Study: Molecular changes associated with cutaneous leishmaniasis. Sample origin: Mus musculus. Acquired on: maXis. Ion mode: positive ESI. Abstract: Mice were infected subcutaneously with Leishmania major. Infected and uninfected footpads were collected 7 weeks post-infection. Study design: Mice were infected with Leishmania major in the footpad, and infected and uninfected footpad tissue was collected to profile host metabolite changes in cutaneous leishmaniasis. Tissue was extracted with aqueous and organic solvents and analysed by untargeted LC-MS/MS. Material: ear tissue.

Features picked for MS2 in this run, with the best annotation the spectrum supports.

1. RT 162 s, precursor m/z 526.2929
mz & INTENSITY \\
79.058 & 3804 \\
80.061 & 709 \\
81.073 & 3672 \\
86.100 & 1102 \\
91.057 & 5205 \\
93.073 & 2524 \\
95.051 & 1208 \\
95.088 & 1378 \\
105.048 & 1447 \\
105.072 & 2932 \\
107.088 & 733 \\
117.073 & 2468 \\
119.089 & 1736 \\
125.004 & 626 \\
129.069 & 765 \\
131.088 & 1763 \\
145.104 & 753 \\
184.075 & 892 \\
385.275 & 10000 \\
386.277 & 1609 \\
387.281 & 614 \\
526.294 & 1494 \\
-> The ion is best explained as C27H45NO7P+.
Peaks:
- m/z 129.069 C10H9+
- m/z 385.275 C25H37O3+
- m/z 526.294 C27H45NO7P+ precursor

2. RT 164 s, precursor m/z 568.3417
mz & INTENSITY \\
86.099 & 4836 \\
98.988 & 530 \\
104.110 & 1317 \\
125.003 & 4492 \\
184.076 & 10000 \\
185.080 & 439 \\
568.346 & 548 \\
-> C30H50NO7P, seen as [M+H]+: LPC 22:6. The chain is known only by its carbons and double bonds.
Peaks:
- m/z 184.076 C12H10NO+
- m/z 568.346 C30H51NO7P+ precursor

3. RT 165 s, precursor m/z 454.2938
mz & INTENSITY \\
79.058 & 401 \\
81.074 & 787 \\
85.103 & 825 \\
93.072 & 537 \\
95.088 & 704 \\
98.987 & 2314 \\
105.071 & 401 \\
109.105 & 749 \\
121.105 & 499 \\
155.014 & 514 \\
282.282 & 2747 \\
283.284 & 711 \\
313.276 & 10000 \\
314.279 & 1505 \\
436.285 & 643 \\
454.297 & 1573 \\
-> lysophosphatidylethanolamine; LPE 16:0; C21H44NO7P; [M+H]+. Branching and the place of the chain on the backbone are not determined.
Peaks:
- m/z 105.071 C8H9+
- m/z 282.282 C18H36NO+
- m/z 313.276 C19H37O3+
- m/z 436.285 C21H43NO6P+ loss of H2O
- m/z 454.297 C21H45NO7P+ precursor
